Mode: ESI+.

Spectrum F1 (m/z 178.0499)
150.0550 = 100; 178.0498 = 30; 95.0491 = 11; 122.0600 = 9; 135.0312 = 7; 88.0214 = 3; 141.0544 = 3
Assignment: Ion formula C9H8NO3+; adduct and structure open. Retention time: 24 s.
Annotated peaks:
178.0498 C9H8NO3+ (precursor)
150.0550 C8H8NO2+ (CO lost)
122.0600 C7H8NO+ (C2O2 lost)
95.0491 C6H7O+ (C3HNO2 lost)

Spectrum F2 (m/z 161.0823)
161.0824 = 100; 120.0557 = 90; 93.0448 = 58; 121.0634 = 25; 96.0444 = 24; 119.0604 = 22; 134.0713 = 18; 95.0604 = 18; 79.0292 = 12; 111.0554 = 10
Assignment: Ion formula C8H9N4+; adduct and structure open. Retention time: 29 s.
Annotated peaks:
161.0824 C8H9N4+ (precursor)
134.0713 C7H8N3+ (HCN lost)
121.0634 C6H7N3+•
120.0557 C6H6N3+ (C2H3N lost)
119.0604 C7H7N2+ (CH2N2 lost)
95.0604 C5H7N2+ (C3H2N2 lost)
93.0448 C5H5N2+ (C3H4N2 lost)
79.0292 C4H3N2+ (C4H6N2 lost)

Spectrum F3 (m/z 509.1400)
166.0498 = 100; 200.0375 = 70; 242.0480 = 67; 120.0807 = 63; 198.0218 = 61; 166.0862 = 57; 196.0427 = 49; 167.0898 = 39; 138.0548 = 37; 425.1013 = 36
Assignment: No confident match or formula. Retention time: 34 s.

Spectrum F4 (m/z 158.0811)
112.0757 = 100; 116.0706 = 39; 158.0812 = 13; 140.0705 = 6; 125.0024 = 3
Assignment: Ion formula C7H12NO3+; adduct and structure open. Retention time: 36 s.
Annotated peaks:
158.0812 C7H12NO3+ (precursor)
140.0705 C7H10NO2+ (H2O lost)
116.0706 C5H10NO2+ (C2H2O lost)
112.0757 C6H10NO+ (CH2O2 lost)

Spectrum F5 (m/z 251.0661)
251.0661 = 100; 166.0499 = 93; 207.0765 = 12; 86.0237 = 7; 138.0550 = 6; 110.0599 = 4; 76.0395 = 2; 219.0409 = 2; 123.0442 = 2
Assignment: Level 4: C11H10N2O5 | [M+H]+. Retention time: 38 s.
Annotated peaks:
251.0661 C11H11N2O5+ (precursor)
207.0765 C10H11N2O3+ (CO2 lost)
166.0499 C8H8NO3+ (C3H3NO2 lost)
138.0550 C7H8NO2+
110.0599 C6H8NO+
86.0237 C3H4NO2+

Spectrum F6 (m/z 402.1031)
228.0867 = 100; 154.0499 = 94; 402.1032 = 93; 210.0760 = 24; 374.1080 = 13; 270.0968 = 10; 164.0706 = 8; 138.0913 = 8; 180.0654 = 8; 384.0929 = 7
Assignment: Precursor ion composition C16H20NO11+; no structure assigned. Retention time: 38 s.
Annotated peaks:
402.1032 C16H20NO11+ (precursor)
384.0929 C16H18NO10+ (H2O lost)
374.1080 C15H20NO10+ (CO lost)
270.0968 C12H16NO6+
228.0867 C10H14NO5+
210.0760 C10H12NO4+
180.0654 C9H10NO3+
164.0706 C9H10NO2+
154.0499 C7H8NO3+
138.0913 C8H12NO+

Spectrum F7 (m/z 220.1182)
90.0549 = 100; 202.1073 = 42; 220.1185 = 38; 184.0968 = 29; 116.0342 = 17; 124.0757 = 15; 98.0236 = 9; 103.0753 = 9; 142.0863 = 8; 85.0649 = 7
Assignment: C9H17NO5, seen as [M+H]+. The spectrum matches pantothenic acid, CC(C)(CO)C(O)C(=O)NCCC(=O)O (MSI level 2). Retention time: 39 s.
Annotated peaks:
220.1185 C9H18NO5+ (precursor)
202.1073 C9H16NO4+ (H2O lost)
184.0968 C9H14NO3+ (2 H2O lost)
142.0863 C7H12NO2+ (C2H6O3 lost)
124.0757 C7H10NO+ (C2H8O4 lost)
116.0342 C4H6NO3+ (*C(=O)NCCC(=O)O)
103.0753 C5H11O2+ (*C(O)C(C)(C)CO)
98.0236 C4H4NO2+
90.0549 C3H8NO2+
85.0649 C5H9O+

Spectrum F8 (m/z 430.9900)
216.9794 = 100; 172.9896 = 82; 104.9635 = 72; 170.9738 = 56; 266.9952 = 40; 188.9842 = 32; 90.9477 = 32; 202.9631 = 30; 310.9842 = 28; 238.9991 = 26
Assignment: Not annotated. Retention time: 44 s.

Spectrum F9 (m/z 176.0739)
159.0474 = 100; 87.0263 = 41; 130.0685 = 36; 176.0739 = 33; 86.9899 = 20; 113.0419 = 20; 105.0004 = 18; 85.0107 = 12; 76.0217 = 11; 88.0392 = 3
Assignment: Ion C7H14NO2S+, likely [M+H]+ of C7H13NO2S; structure open. Retention time: 47 s.
Annotated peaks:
176.0739 C7H14NO2S+ (precursor)
159.0474 C7H11O2S+ (NH3 lost)
130.0685 C6H12NS+ (CH2O2 lost)
113.0419 C6H9S+ (CH5NO2 lost)
105.0004 C3H5O2S+ (C4H9N lost)
87.0263 C4H7S+ (C3H7NO2 lost)
86.9899 C3H3OS+ (C4H11NO lost)
85.0107 C4H5S+ (C3H9NO2 lost)
76.0217 C2H6NS+
Structure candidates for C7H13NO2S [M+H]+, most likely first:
0.23 2-propyl-1,3-thiazolidine-4-carboxylic acid, CCCC1NC(C(=O)O)CS1
0.07 2-propan-2-yl-1,3-thiazolidine-4-carboxylic acid, CC(C)C1NC(C(=O)O)CS1
0.05 5,6-dimethylthiomorpholine-3-carboxylic acid, CC1NC(C(=O)O)CSC1C
0.65 other

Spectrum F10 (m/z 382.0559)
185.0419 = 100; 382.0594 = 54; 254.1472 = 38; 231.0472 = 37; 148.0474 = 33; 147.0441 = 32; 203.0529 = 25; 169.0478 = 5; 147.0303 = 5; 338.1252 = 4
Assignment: No confident match or formula. Retention time: 57 s.

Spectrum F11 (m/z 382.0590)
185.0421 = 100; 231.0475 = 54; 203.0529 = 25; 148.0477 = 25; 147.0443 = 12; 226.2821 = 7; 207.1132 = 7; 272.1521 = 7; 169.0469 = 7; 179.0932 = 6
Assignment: Unknown. Retention time: 59 s.

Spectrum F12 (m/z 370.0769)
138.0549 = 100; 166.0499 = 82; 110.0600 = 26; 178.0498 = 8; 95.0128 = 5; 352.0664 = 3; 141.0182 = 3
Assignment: Ion formula C15H16NO10+; adduct and structure open. Retention time: 60 s.
Annotated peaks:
178.0498 C9H8NO3+
166.0499 C8H8NO3+
138.0549 C7H8NO2+
110.0600 C6H8NO+
95.0128 C5H3O2+

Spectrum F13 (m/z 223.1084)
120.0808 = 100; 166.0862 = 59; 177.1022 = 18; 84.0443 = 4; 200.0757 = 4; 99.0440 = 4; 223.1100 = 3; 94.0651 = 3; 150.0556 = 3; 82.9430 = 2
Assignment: [M+H]+ of C11H14N2O3: Glycyl-phenylalanine, NCC(=O)NC(Cc1ccccc1)C(=O)O, or an isomer much like it. Retention time: 65 s.
Annotated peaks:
223.1100 C11H15N2O3+ (precursor)
177.1022 C10H13N2O+ (CH2O2 lost)
166.0862 C9H12NO2+ (C2H3NO lost)
120.0808 C8H10N+
84.0443 C4H6NO+
Structure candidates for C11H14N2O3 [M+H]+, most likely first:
0.93 Glycyl-phenylalanine, NCC(=O)NC(Cc1ccccc1)C(=O)O
0.07 other

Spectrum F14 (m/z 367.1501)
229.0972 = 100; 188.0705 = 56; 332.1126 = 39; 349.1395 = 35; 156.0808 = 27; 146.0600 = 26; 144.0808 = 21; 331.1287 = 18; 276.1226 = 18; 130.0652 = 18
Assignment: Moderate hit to 1-beta-D-Glucopyranosyl-L-tryptophan, NC(Cc1cn(C2OC(CO)C(O)C(O)C2O)c2ccccc12)C(=O)O; C17H22N2O7 as [M+H]+. The formula is firmer than the structure. Retention time: 67 s.
Annotated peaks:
332.1126 C17H18NO6+ (H2O + NH3 lost)
276.1226 C15H18NO4+ (C2H5NO3 lost)
229.0972 C13H13N2O2+
188.0705 C11H10NO2+
156.0808 C11H10N+
146.0600 C9H8NO+
144.0808 C10H10N+
130.0652 C9H8N+

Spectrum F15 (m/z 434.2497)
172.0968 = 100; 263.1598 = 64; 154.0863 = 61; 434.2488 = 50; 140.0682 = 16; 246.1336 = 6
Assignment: Unassigned. Retention time: 67 s.

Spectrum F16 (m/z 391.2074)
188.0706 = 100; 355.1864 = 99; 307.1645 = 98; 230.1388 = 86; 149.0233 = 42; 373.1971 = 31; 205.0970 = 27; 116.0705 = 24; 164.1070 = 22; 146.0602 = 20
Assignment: Ion C17H31N2O8+, likely [M+H]+ of C17H30N2O8; structure open. Retention time: 68 s.
Annotated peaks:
373.1971 C17H29N2O7+ (H2O lost)
355.1864 C17H27N2O6+ (2 H2O lost)
307.1645 C16H23N2O4+ (CH8O4 lost)
230.1388 C11H20NO4+
205.0970 C11H13N2O2+
188.0706 C11H10NO2+
164.1070 C10H14NO+
149.0233 C8H5O3+
146.0602 C9H8NO+
116.0705 C5H10NO2+
Structure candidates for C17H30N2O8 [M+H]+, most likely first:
0.15 CC(C)CC(NCC(=O)C(O)C(O)C(O)CO)C(=O)N1CCCC1C(=O)O (in silico)
0.85 other

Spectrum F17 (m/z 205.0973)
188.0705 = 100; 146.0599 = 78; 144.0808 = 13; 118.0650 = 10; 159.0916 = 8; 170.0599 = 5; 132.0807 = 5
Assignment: Putatively Tryptophan (C11H12N2O2, [M+H]+): NC(Cc1c[nH]c2ccccc12)C(=O)O Alternative with the same formula: O=C(O)CNCc1c[nH]c2ccccc12. Co-elutes with F16, which gives this ion as a fragment: possibly formed in the source. Retention time: 69 s.
Annotated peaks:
188.0705 C11H10NO2+ (NH3 lost)
170.0599 C11H8NO+ (H2O + NH3 lost)
159.0916 C10H11N2+ (CH2O2 lost)
146.0599 C9H8NO+ (C2H5NO lost)
144.0808 C10H10N+ (CH3NO2 lost)
132.0807 C9H10N+ (C2H3NO2 lost)
118.0650 C8H8N+ (C3H5NO2 lost)

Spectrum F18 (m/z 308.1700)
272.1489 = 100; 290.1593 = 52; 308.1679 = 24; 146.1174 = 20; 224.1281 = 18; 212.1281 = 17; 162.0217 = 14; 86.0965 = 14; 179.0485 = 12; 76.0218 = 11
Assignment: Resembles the [M+H]+ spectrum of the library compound (CC(C)CC(NC(C=O)C(O)C(O)C(O)CO)C(=O)O, m/z 294.1547); the precursor differs by +CH2. Formula C13H25NO7, [M+H]+. The formula is firmer than the structure. Retention time: 72 s.
Annotated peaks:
308.1679 C13H26NO7+ (precursor)
290.1593 C13H24NO6+ (H2O lost)
272.1489 C13H22NO5+ (2 H2O lost)
224.1281 C12H18NO3+ (CH8O4 lost)
212.1281 C11H18NO3+ (C2H8O4 lost)
146.1174 C7H16NO2+
86.0965 C5H12N+

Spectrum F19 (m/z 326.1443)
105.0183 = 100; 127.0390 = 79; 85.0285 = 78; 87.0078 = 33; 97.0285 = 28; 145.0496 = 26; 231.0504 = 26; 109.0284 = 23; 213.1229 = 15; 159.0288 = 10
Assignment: Ion C12H24NO9+, likely [M+NH4]+ of C12H20O9; structure open. Retention time: 76 s.
Annotated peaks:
231.0504 C9H11O7+ (C3H13NO2 lost)
159.0288 C6H7O5+
145.0496 C6H9O4+
127.0390 C6H7O3+
109.0284 C6H5O2+
105.0183 C3H5O4+
97.0285 C5H5O2+
87.0078 C3H3O3+
85.0285 C4H5O2+
Structure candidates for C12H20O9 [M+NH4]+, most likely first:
0.15 CC(C)OC1OC(COC(=O)CC(=O)O)C(O)C(O)C1O (in silico)
0.07 CCCOC1OC(COC(=O)CC(=O)O)C(O)C(O)C1O (in silico)
0.78 other

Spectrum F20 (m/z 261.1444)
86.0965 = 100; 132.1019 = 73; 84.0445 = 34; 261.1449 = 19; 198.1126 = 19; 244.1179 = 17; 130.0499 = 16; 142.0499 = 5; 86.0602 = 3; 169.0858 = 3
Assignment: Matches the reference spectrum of gamma-Glutamylleucine. Formula C11H20N2O5, ion [M+H]+, structure CC(C)CC(N=C(O)CCC(N)C(=O)O)C(=O)O. No standard was run, so an isomer is possible. Retention time: 77 s.
Annotated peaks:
261.1449 C11H21N2O5+ (precursor)
244.1179 C11H18NO5+ (NH3 lost)
198.1126 C10H16NO3+ (CH5NO2 lost)
169.0858 C9H13O3+ (C2H8N2O2 lost)
142.0499 C6H8NO3+
132.1019 C6H14NO2+
130.0499 C5H8NO3+
86.0965 C5H12N+
86.0602 C4H8NO+
84.0445 C4H6NO+

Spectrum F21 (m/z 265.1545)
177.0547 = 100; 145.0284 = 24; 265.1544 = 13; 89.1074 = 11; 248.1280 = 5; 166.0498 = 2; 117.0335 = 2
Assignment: Best structure, with high confidence: Feruloylputrescine, COc1cc(C=CC(=O)NCCCCN)ccc1O (C14H20N2O3, [M+H]+). Retention time: 78 s.
Annotated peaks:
265.1544 C14H21N2O3+ (precursor)
248.1280 C14H18NO3+ (NH3 lost)
177.0547 C10H9O3+ feruloyl acylium
145.0284 C9H5O2+
89.1074 C4H13N2+ (*NCCCCN)
Structure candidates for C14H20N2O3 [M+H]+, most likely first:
0.99 Feruloylputrescine, COc1cc(C=CC(=O)NCCCCN)ccc1O
0.01 other

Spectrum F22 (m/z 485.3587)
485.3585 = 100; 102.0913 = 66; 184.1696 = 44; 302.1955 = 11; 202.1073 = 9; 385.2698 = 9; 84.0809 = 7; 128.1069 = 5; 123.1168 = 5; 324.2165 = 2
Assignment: Ion C26H49N2O6+, likely [M+H]+ of C26H48N2O6; structure open. Retention time: 80 s.
Annotated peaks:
485.3585 C26H49N2O6+ (precursor)
385.2698 C20H37N2O5+
302.1955 C15H28NO5+
202.1073 C9H16NO4+
184.1696 C11H22NO+
128.1069 C7H14NO+
123.1168 C9H15+
102.0913 C5H12NO+
84.0809 C5H10N+
Structure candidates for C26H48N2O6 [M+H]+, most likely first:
0.49 CC1(C)CC(OC(=O)CCC(=O)OC2CC(C)(C)N(CCO)C(C)(C)C2)CC(C)(C)N1CCO
0.05 CCON1C(C)(C)CC(OC(=O)CCC(=O)OC2CC(C)(C)N(OCC)C(C)(C)C2)CC1(C)C
0.46 other

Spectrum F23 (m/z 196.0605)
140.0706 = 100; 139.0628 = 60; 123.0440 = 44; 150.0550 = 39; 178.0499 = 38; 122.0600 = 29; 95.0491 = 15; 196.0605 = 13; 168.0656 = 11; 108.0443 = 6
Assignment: Ion formula C9H10NO4+; adduct and structure open. Retention time: 81 s.
Annotated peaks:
196.0605 C9H10NO4+ (precursor)
178.0499 C9H8NO3+ (H2O lost)
168.0656 C8H10NO3+ (CO lost)
150.0550 C8H8NO2+ (CH2O2 lost)
140.0706 C7H10NO2+ (C2O2 lost)
139.0628 C7H9NO2+•
123.0440 C7H7O2+ (C2H3NO2 lost)
122.0600 C7H8NO+ (C2H2O3 lost)
108.0443 C6H6NO+ (C3H4O3 lost)
95.0491 C6H7O+

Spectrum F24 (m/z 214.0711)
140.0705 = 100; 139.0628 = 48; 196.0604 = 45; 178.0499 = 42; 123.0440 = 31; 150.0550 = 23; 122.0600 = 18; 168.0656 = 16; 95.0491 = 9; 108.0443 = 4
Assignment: Ion C9H12NO5+, likely [M+H]+ of C9H11NO5; structure open. Retention time: 81 s.
Annotated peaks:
196.0604 C9H10NO4+ (H2O lost)
178.0499 C9H8NO3+ (2 H2O lost)
168.0656 C8H10NO3+ (CH2O2 lost)
150.0550 C8H8NO2+ (CH2O2 + H2O lost)
140.0705 C7H10NO2+ (C2H2O3 lost)
139.0628 C7H9NO2+•
123.0440 C7H7O2+ (C2H5NO3 lost)
122.0600 C7H8NO+ (C2H4O4 lost)
108.0443 C6H6NO+
95.0491 C6H7O+

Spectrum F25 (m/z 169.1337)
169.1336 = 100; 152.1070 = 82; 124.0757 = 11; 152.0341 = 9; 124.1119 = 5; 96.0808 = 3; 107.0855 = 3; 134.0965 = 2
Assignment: Ion formula C9H17N2O+; adduct and structure open. Retention time: 81 s.
Annotated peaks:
169.1336 C9H17N2O+ (precursor)
152.1070 C9H14NO+ (NH3 lost)
124.1119 C8H14N+ (CH3NO lost)
124.0757 C7H10NO+ (C2H7N lost)

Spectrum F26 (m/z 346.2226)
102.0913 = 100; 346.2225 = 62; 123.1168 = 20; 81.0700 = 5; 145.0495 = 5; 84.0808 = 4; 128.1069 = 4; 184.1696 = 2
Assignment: Ion C17H32NO6+, likely [M+H]+ of C17H31NO6; structure open. Retention time: 82 s.
Annotated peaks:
346.2225 C17H32NO6+ (precursor)
145.0495 C6H9O4+
123.1168 C9H15+
102.0913 C5H12NO+
84.0808 C5H10N+
81.0700 C6H9+
Structure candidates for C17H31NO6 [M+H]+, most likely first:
0.16 CC1(C)CC(OC(=O)CCC(=O)OCCO)CC(C)(C)N1CCO (in silico)
0.05 CC1(C)CC(OCCOC(=O)CCC(=O)O)CC(C)(C)N1CCO (in silico)
0.79 other

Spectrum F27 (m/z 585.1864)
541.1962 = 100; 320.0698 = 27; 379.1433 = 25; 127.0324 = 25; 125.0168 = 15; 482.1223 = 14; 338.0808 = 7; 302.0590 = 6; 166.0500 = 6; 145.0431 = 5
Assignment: Unknown. Retention time: 82 s.

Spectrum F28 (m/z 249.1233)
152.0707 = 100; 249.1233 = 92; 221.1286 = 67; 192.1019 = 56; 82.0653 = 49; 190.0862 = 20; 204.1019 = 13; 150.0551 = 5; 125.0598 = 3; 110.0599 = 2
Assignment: Ion C13H17N2O3+, likely [M+H]+ of C13H16N2O3; structure open. Retention time: 83 s.
Annotated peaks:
249.1233 C13H17N2O3+ (precursor)
221.1286 C12H17N2O2+ (CO lost)
204.1019 C12H14NO2+ (CH3NO lost)
192.1019 C11H14NO2+ (C2H3NO lost)
190.0862 C11H12NO2+ (C2H5NO lost)
152.0707 C8H10NO2+ (C5H7NO lost)
150.0551 C8H8NO2+ (C5H9NO lost)
82.0653 C5H8N+

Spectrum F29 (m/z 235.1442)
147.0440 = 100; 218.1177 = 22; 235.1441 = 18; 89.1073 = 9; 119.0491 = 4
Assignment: [M+H]+ of C13H18N2O2. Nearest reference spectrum Coumaroyl putrescin, NCCCCNC(=O)C=Cc1ccc(O)cc1; the fit is partial, so an isomer is as likely. Retention time: 89 s.
Annotated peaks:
235.1441 C13H19N2O2+ (precursor)
218.1177 C13H16NO2+ (NH3 lost)
147.0440 C9H7O2+ (C4H12N2 lost)
119.0491 C8H7O+
89.1073 C4H13N2+

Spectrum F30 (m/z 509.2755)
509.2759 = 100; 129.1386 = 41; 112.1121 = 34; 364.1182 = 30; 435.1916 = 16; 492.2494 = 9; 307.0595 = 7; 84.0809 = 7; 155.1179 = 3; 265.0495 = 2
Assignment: Ion C28H37N4O5+, likely [M+H]+ of C28H36N4O5; structure open. Retention time: 90 s.
Annotated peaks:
509.2759 C28H37N4O5+ (precursor)
492.2494 C28H34N3O5+ (NH3 lost)
435.1916 C25H27N2O5+ (C3H10N2 lost)
364.1182 C21H18NO5+
307.0595 C18H11O5+
155.1179 C8H15N2O+
129.1386 C7H17N2+
112.1121 C7H14N+
84.0809 C5H10N+

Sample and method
Organism or sample type: Zea mays
MS platform: Q-Exactive
Preparation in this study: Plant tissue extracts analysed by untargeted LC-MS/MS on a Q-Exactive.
Run details: material: root; treatment: uninoculated control; time: time point T4
Study: Corn Time Laps II
